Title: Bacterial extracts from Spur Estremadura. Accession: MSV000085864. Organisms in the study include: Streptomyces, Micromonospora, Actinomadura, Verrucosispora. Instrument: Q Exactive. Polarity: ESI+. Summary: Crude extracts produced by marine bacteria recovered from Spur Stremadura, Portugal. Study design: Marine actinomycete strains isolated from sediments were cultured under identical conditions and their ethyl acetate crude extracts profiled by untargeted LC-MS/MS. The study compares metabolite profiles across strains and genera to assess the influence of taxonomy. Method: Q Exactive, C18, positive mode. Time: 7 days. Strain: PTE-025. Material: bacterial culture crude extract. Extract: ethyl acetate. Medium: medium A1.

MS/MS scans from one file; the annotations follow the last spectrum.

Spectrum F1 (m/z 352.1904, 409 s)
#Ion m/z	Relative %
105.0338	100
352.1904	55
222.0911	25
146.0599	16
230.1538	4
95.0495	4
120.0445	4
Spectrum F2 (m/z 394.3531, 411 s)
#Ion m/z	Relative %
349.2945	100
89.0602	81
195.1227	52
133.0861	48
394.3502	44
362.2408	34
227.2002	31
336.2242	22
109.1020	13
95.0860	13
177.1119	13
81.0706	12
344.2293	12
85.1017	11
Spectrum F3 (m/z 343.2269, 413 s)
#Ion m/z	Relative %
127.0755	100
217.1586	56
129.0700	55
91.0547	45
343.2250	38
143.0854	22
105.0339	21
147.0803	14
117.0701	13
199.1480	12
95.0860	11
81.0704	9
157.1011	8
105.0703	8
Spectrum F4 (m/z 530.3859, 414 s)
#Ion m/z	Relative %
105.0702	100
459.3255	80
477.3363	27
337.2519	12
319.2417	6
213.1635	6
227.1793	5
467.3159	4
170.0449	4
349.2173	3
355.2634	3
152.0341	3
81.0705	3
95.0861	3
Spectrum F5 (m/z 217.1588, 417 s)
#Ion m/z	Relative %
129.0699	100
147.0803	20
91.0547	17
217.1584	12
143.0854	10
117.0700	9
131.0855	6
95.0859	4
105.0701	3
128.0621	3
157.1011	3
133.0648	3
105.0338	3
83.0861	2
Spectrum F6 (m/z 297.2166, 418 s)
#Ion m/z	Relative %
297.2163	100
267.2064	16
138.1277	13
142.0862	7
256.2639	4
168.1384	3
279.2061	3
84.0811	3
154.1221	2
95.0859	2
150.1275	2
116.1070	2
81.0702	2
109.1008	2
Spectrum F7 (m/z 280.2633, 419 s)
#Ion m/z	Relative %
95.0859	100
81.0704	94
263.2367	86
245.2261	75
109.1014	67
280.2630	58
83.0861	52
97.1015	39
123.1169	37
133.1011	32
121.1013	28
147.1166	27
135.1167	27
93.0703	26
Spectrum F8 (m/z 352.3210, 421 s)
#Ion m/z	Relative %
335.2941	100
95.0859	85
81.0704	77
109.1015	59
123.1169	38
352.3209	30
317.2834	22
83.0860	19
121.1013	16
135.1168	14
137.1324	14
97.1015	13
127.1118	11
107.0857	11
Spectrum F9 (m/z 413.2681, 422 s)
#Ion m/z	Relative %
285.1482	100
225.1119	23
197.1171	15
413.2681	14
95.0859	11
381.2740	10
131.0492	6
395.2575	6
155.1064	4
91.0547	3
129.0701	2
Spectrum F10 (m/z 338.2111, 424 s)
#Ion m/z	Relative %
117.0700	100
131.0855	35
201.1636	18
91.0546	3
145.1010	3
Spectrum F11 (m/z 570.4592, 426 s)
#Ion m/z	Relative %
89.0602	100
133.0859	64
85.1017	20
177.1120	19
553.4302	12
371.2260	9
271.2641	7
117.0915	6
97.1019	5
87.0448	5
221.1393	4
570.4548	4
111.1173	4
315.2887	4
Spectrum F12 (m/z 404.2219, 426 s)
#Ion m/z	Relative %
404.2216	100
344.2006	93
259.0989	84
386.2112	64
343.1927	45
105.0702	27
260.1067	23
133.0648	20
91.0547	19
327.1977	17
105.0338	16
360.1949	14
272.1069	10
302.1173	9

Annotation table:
F1 (352.1904): The ion is C22H26NO3+.
Peak formulas, by exact mass: m/z 352.1904 C22H26NO3+ precursor; m/z 230.1538 C15H20NO+; m/z 222.0911 C15H12NO+; m/z 146.0599 C9H8NO+; m/z 105.0338 C7H5O+; m/z 95.0495 C6H7O+
F2 (394.3531): C21H48NO5+; most likely C21H44O5 as [M+NH4]+. No structure assigned. Likely class: Organooxygen compounds.
Peak formulas, by exact mass: m/z 394.3502 C21H48NO5+ precursor; m/z 349.2945 C19H41O5+; m/z 195.1227 C8H19O5+; m/z 109.1020 C8H13+; m/z 95.0860 C7H11+; m/z 85.1017 C6H13+; m/z 81.0706 C6H9+
Candidates for C21H44O5 [M+NH4]+, with the chance of each: 2-[2-[2-(2-tridecoxyethoxy)ethoxy]ethoxy]ethanol, CCCCCCCCCCCCCOCCOCCOCCOCCO, p=41%; other, p=59%
F3 (343.2269): The ion is C22H31O3+.
Peak formulas, by exact mass: m/z 343.2250 C22H31O3+ precursor; m/z 217.1586 C15H21O+; m/z 199.1480 C15H19+; m/z 157.1011 C12H13+; m/z 147.0803 C10H11O+; m/z 143.0854 C11H11+; m/z 129.0700 C10H9+; m/z 127.0755 C7H11O2+; m/z 117.0701 C9H9+; m/z 105.0703 C8H9+; m/z 105.0339 C7H5O+; m/z 95.0860 C7H11+; m/z 91.0547 C7H7+; m/z 81.0704 C6H9+
F4 (530.3859): C32H52NO5+; most likely C32H48O5 as [M+NH4]+. No structure assigned. Likely class: Steroids and steroid derivatives.
Peak formulas, by exact mass: m/z 477.3363 C32H45O3+; m/z 467.3159 C30H43O4+; m/z 459.3255 C32H43O2+; m/z 337.2519 C24H33O+; m/z 227.1793 C17H23+; m/z 213.1635 C16H21+; m/z 105.0702 C8H9+
Candidates for C32H48O5 [M+NH4]+, with the chance of each: Cc1ccc(COC(=O)CCC(C)C2CCC3C4C(O)CC5CC(O)CCC5(C)C4CC(O)C23C)cc1, p=17%; CC(CCC(=O)OCCc1ccccc1)C1CCC2C3C(O)CC4CC(O)CCC4(C)C3CC(O)C12C (in silico), p=9%; other, p=74%
F5 (217.1588): The ion is C15H21O+. Likely class: Cinnamaldehydes.
Peak formulas, by exact mass: m/z 217.1584 C15H21O+ precursor; m/z 147.0803 C10H11O+; m/z 143.0854 C11H11+; m/z 131.0855 C10H11+; m/z 129.0699 C10H9+; m/z 117.0700 C9H9+; m/z 91.0547 C7H7+
F6 (297.2166): The ion is C16H29N2O3+.
Peak formulas, by exact mass: m/z 297.2163 C16H29N2O3+ precursor; m/z 279.2061 C16H27N2O2+; m/z 267.2064 C15H27N2O2+; m/z 168.1384 C10H18NO+; m/z 154.1221 C9H16NO+; m/z 150.1275 C10H16N+; m/z 142.0862 C7H12NO2+; m/z 138.1277 C9H16N+; m/z 116.1070 C6H14NO+; m/z 109.1008 C8H13+; m/z 95.0859 C7H11+; m/z 84.0811 C5H10N+; m/z 81.0702 C6H9+
F7 (280.2633): The ion is C18H34NO+. Likely class: Fatty Acyls.
Peak formulas, by exact mass: m/z 280.2630 C18H34NO+ precursor; m/z 263.2367 C18H31O+; m/z 245.2261 C18H29+; m/z 147.1166 C11H15+; m/z 135.1167 C10H15+; m/z 133.1011 C10H13+; m/z 123.1169 C9H15+; m/z 121.1013 C9H13+; m/z 109.1014 C8H13+; m/z 97.1015 C7H13+; m/z 95.0859 C7H11+; m/z 93.0703 C7H9+; m/z 83.0861 C6H11+; m/z 81.0704 C6H9+
F8 (352.3210): The ion is C22H42NO2+.
Peak formulas, by exact mass: m/z 352.3209 C22H42NO2+ precursor; m/z 335.2941 C22H39O2+; m/z 317.2834 C22H37O+; m/z 137.1324 C10H17+; m/z 135.1168 C10H15+; m/z 127.1118 C8H15O+; m/z 123.1169 C9H15+; m/z 121.1013 C9H13+; m/z 109.1015 C8H13+; m/z 107.0857 C8H11+; m/z 97.1015 C7H13+; m/z 95.0859 C7H11+; m/z 83.0860 C6H11+; m/z 81.0704 C6H9+
F9 (413.2681): Tentative composition C26H37O4+.
Peak formulas, by exact mass: m/z 413.2681 C26H37O4+ precursor; m/z 395.2575 C26H35O3+; m/z 285.1482 C18H21O3+; m/z 225.1119 C12H17O4+; m/z 197.1171 C11H17O3+; m/z 155.1064 C9H15O2+; m/z 131.0492 C9H7O+; m/z 95.0859 C7H11+
F10 (338.2111): The ion is C22H28NO2+.
Peak formulas, by exact mass: m/z 201.1636 C15H21+; m/z 131.0855 C10H11+; m/z 117.0700 C9H9+
F11 (570.4592): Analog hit: Polidocanol | CCCCCCCCCCCCOCCOCCOCCOCCOCCOCCOCCOCCOCCO | [M+NH4]+ | delta -30.0106 | -CH2O. Likely C29H60O9, observed as [M+NH4]+. The link is tentative.
Peak formulas, by exact mass: m/z 570.4548 C29H64NO9+ precursor; m/z 553.4302 C29H61O9+; m/z 271.2641 C17H35O2+; m/z 221.1393 C10H21O5+; m/z 177.1120 C8H17O4+; m/z 133.0859 C6H13O3+; m/z 117.0915 C6H13O2+; m/z 111.1173 C8H15+; m/z 97.1019 C7H13+; m/z 89.0602 C4H9O2+; m/z 87.0448 C4H7O2+; m/z 85.1017 C6H13+
F12 (404.2219): The ion is C26H30NO3+.
Peak formulas, by exact mass: m/z 404.2216 C26H30NO3+ precursor; m/z 386.2112 C26H28NO2+; m/z 360.1949 C24H26NO2+; m/z 344.2006 C24H26NO+; m/z 343.1927 C24H25NO+•; m/z 327.1977 C21H27O3+; m/z 302.1173 C20H16NO2+; m/z 272.1069 C19H14NO+; m/z 260.1067 C18H14NO+; m/z 259.0989 C18H13NO+•; m/z 133.0648 C9H9O+; m/z 105.0702 C8H9+; m/z 105.0338 C7H5O+; m/z 91.0547 C7H7+
